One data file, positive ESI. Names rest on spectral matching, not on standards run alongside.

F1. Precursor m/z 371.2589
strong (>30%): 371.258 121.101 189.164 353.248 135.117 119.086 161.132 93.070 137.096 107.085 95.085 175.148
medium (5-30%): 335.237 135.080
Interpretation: Composition C24H35O3+; not identified further. RT = 3.0 min.
Peaks:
  93.070 = C7H9+
  95.085 = C7H11+
  107.085 = C8H11+
  119.086 = C9H11+
  121.101 = C9H13+
  135.080 = C9H11O+
  135.117 = C10H15+
  137.096 = C9H13O+
  161.132 = C12H17+
  175.148 = C13H19+
  189.164 = C14H21+
  335.237 = C24H31O+
  353.248 = C24H33O2+
  371.258 = precursor

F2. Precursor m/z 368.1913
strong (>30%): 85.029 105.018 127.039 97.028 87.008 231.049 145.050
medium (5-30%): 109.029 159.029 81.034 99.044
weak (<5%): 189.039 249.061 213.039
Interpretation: Likely formula C15H26O9 ([M+NH4]+, ion C15H30NO9+). Likely class: Fatty Acyls. RT = 3.0 min.
Peaks:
  81.034 = C5H5O+
  85.029 = C4H5O2+
  87.008 = C3H3O3+
  97.028 = C5H5O2+
  99.044 = C5H7O2+
  105.018 = C3H5O4+
  109.029 = C6H5O2+
  127.039 = C6H7O3+
  145.050 = C6H9O4+
  159.029 = C6H7O5+
Chance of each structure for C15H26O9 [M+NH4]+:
  CCCCCCOC1OC(COC(=O)CC(=O)O)C(O)C(O)C1O (in silico) (0.18)
  something else (0.82)

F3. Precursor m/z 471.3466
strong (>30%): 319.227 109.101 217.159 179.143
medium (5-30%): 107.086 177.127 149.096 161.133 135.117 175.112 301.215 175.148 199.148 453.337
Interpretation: Composition C30H47O4+; not identified further. RT = 3.0 min.
Peaks:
  107.086 = C8H11+
  109.101 = C8H13+
  135.117 = C10H15+
  149.096 = C10H13O+
  161.133 = C12H17+
  175.112 = C12H15O+
  175.148 = C13H19+
  177.127 = C12H17O+
  179.143 = C12H19O+
  199.148 = C15H19+
  217.159 = C15H21O+
  301.215 = C20H29O2+
  319.227 = C20H31O3+
  453.337 = C30H45O3+

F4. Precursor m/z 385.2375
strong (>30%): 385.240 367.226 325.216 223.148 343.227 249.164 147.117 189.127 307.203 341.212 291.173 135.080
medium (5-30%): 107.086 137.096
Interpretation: Composition C24H33O4+; not identified further. Likely class: Steroids and steroid derivatives. RT = 3.0 min.
Peaks:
  107.086 = C8H11+
  135.080 = C9H11O+
  137.096 = C9H13O+
  147.117 = C11H15+
  189.127 = C13H17O+
  223.148 = C17H19+
  249.164 = C19H21+
  291.173 = C21H23O+
  325.216 = C22H29O2+
  341.212 = C22H29O3+
  343.227 = C22H31O3+
  367.226 = C24H31O3+
  385.240 = precursor

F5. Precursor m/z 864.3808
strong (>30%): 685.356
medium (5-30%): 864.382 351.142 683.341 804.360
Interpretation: No confident match or formula. RT = 3.0 min

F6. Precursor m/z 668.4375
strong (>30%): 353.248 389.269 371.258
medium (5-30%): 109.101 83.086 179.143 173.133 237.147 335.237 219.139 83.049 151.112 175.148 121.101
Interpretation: Likely formula C36H58O10 ([M+NH4]+, ion C36H62NO10+). Likely class: Steroids and steroid derivatives. RT = 3.0 min.
Peaks:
  83.049 = C5H7O+
  83.086 = C6H11+
  109.101 = C8H13+
  121.101 = C9H13+
  151.112 = C10H15O+
  173.133 = C13H17+
  175.148 = C13H19+
  179.143 = C12H19O+
  219.139 = C14H19O2+
  335.237 = C24H31O+
  353.248 = C24H33O2+
  371.258 = C24H35O3+
  389.269 = C24H37O4+

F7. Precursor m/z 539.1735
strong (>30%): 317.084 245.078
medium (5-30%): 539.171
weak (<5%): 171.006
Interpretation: Likely formula C23H32O13 ([M+Na]+, ion C23H32NaO13+). RT = 3.0 min.
Peaks:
  245.078 = C12H14NaO4+
  317.084 = C11H18NaO9+
  539.171 = precursor

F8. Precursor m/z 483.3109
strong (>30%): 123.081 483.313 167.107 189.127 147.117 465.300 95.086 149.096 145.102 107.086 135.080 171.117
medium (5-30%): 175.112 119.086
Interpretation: Composition C30H43O5+; not identified further. Likely class: Steroids and steroid derivatives. RT = 3.0 min.
Peaks:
  95.086 = C7H11+
  107.086 = C8H11+
  119.086 = C9H11+
  123.081 = C8H11O+
  135.080 = C9H11O+
  145.102 = C11H13+
  147.117 = C11H15+
  149.096 = C10H13O+
  167.107 = C10H15O2+
  171.117 = C13H15+
  175.112 = C12H15O+
  189.127 = C13H17O+
  465.300 = C30H41O4+
  483.313 = precursor

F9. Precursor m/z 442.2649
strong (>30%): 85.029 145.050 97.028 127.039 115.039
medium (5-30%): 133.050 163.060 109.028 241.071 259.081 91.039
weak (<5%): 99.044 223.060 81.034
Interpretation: Neutral formula C19H36O10 ([M+NH4]+); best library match 2-octoxy-6-[[(2S,3R,4S,5R)-3,4,5-trihydroxyoxan-2-yl]oxymethyl]oxane-3,4,5-triol, SMILES CCCCCCCCOC1OC(COC2OCC(O)C(O)C2O)C(O)C(O)C1O. Isomers are not excluded. Belongs to Fatty Acyls. RT = 3.1 min.
Peaks:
  85.029 = C4H5O2+
  91.039 = C3H7O3+
  97.028 = C5H5O2+
  99.044 = C5H7O2+
  109.028 = C6H5O2+
  115.039 = C5H7O3+
  127.039 = C6H7O3+
  133.050 = C5H9O4+
  145.050 = C6H9O4+
  163.060 = C6H11O5+
  223.060 = C11H11O5+
  241.071 = C11H13O6+

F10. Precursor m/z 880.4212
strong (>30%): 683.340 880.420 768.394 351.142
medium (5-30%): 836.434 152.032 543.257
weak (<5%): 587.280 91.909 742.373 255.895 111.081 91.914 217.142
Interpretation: Unassigned. RT = 3.1 min

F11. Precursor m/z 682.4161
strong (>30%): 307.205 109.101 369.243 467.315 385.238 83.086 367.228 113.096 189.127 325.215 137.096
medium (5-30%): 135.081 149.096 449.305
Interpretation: Likely formula C36H56O11 ([M+NH4]+, ion C36H60NO11+). Likely class: Steroids and steroid derivatives. RT = 3.2 min.
Peaks:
  83.086 = C6H11+
  109.101 = C8H13+
  113.096 = C7H13O+
  135.081 = C9H11O+
  137.096 = C9H13O+
  149.096 = C10H13O+
  189.127 = C13H17O+
  307.205 = C22H27O+
  325.215 = C22H29O2+
  367.228 = C24H31O3+
  369.243 = C24H33O3+
  385.238 = C24H33O4+

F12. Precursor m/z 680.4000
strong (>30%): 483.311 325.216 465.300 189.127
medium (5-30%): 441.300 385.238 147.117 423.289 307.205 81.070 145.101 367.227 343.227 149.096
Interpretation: Likely formula C36H54O11 ([M+NH4]+, ion C36H58NO11+). Likely class: Steroids and steroid derivatives. RT = 3.2 min.
Peaks:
  81.070 = C6H9+
  145.101 = C11H13+
  147.117 = C11H15+
  149.096 = C10H13O+
  189.127 = C13H17O+
  307.205 = C22H27O+
  325.216 = C22H29O2+
  343.227 = C22H31O3+
  367.227 = C24H31O3+
  385.238 = C24H33O4+
  423.289 = C28H39O3+
  441.300 = C28H41O4+
  483.311 = C30H43O5+

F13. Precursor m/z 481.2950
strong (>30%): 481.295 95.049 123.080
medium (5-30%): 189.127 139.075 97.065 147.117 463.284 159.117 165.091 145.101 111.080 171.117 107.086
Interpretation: Composition C30H41O5+; not identified further. Likely class: Steroids and steroid derivatives. RT = 3.2 min.
Peaks:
  95.049 = C6H7O+
  97.065 = C6H9O+
  107.086 = C8H11+
  111.080 = C7H11O+
  123.080 = C8H11O+
  139.075 = C8H11O2+
  145.101 = C11H13+
  147.117 = C11H15+
  159.117 = C12H15+
  165.091 = C10H13O2+
  171.117 = C13H15+
  189.127 = C13H17O+
  463.284 = C30H39O4+
  481.295 = precursor

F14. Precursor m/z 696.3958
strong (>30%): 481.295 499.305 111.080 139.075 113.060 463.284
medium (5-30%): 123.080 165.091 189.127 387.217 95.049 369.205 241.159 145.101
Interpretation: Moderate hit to arvenin III, CC(C)(O)C=CC(=O)C(C)(O)C1C(O)CC2(C)C3CC=C4C(CC(OC5OC(CO)C(O)C(O)C5O)C(=O)C4(C)C)C3(C)C(=O)CC12C; C36H54O12 as [M+NH4]+. The formula is firmer than the structure. RT = 3.2 min.
Peaks:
  95.049 = C6H7O+
  111.080 = C7H11O+
  113.060 = C6H9O2+
  123.080 = C8H11O+
  139.075 = C8H11O2+
  145.101 = C11H13+
  189.127 = C13H17O+
  241.159 = C17H21O+
  369.205 = C23H29O4+
  387.217 = C23H31O5+
  499.305 = C30H43O6+

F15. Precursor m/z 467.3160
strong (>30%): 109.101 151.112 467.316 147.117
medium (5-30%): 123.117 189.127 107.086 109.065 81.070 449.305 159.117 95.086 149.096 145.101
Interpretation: Composition C30H43O4+; not identified further. May be an in-source fragment. RT = 3.2 min.
Peaks:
  81.070 = C6H9+
  95.086 = C7H11+
  107.086 = C8H11+
  109.065 = C7H9O+
  109.101 = C8H13+
  123.117 = C9H15+
  145.101 = C11H13+
  147.117 = C11H15+
  149.096 = C10H13O+
  151.112 = C10H15O+
  159.117 = C12H15+
  189.127 = C13H17O+
  449.305 = C30H41O3+
  467.316 = precursor

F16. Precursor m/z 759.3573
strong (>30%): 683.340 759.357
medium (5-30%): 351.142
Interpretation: Likely formula C38H56O14 ([M+Na]+, ion C38H56NaO14+). RT = 3.3 min.
Peaks:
  351.142 = C16H24NaO7+
  759.357 = precursor
Chance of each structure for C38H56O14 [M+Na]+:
  CC(=O)OC(C)(C)C=CC(=O)C(C)(O)C1C(O)CC2(C)C3CC=C4C(CC(OC5OC(CO)C(O)C(O)C5O)C(=O)C4(C)C)C3(CO)C(=O)CC12C (0.06)
  CC(C)(C=CC(=O)C(C)(O)C1C(O)CC2(C)C3CC=C4C(CC(OC5OC(CO)C(O)C(O)C5O)C(=O)C4(C)C)C3(C)C(=O)CC12C)OC(=O)CO (in silico) (0.04)
  something else (0.90)

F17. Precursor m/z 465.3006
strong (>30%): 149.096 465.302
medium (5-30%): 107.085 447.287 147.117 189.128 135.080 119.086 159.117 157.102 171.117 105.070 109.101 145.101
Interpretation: Composition C30H41O4+; not identified further. RT = 3.3 min.
Peaks:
  105.070 = C8H9+
  107.085 = C8H11+
  109.101 = C8H13+
  119.086 = C9H11+
  135.080 = C9H11O+
  145.101 = C11H13+
  147.117 = C11H15+
  149.096 = C10H13O+
  157.102 = C12H13+
  159.117 = C12H15+
  171.117 = C13H15+
  189.128 = C13H17O+
  465.302 = precursor

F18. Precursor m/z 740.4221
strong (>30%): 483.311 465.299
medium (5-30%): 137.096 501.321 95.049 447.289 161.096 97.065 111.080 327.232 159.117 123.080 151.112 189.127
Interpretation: Likely formula C38H58O13 ([M+NH4]+, ion C38H62NO13+). Likely class: Steroids and steroid derivatives. RT = 3.4 min.
Peaks:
  95.049 = C6H7O+
  97.065 = C6H9O+
  111.080 = C7H11O+
  123.080 = C8H11O+
  137.096 = C9H13O+
  151.112 = C10H15O+
  159.117 = C12H15+
  161.096 = C11H13O+
  189.127 = C13H17O+
  327.232 = C22H31O2+
  483.311 = C30H43O5+
  501.321 = C30H45O6+
Chance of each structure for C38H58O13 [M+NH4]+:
  CC(=O)OC(C)(C)C=CC(=O)C(C)(O)C1C(O)CC2(C)C3CC=C4C(CC(OC5OC(CO)C(O)C(O)C5O)C(O)C4(C)C)C3(C)C(=O)CC12C (0.20)
  something else (0.80)

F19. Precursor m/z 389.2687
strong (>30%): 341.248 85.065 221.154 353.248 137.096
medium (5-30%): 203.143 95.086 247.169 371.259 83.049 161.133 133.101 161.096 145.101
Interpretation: Composition C24H37O4+; not identified further. RT = 3.4 min.
Peaks:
  83.049 = C5H7O+
  85.065 = C5H9O+
  95.086 = C7H11+
  133.101 = C10H13+
  137.096 = C9H13O+
  145.101 = C11H13+
  161.096 = C11H13O+
  161.133 = C12H17+
  203.143 = C14H19O+
  221.154 = C14H21O2+
  247.169 = C16H23O2+
  341.248 = C23H33O2+
  353.248 = C24H33O2+
  371.259 = C24H35O3+

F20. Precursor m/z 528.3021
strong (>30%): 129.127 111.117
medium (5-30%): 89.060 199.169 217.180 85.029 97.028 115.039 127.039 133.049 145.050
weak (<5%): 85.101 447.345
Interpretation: Likely formula C23H42O12 ([M+NH4]+, ion C23H46NO12+). Likely class: Fatty Acyls. RT = 3.4 min.
Peaks:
  85.029 = C4H5O2+
  89.060 = C4H9O2+
  97.028 = C5H5O2+
  111.117 = C8H15+
  115.039 = C5H7O3+
  127.039 = C6H7O3+
  129.127 = C8H17O+
  133.049 = C5H9O4+
  145.050 = C6H9O4+
  199.169 = C12H23O2+
  217.180 = C12H25O3+

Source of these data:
Organism: Cucumis melo
Mass spectrometer: Q Exactive
Material: root, start section
Time: 5 days
Title: bacterized roots
Accession: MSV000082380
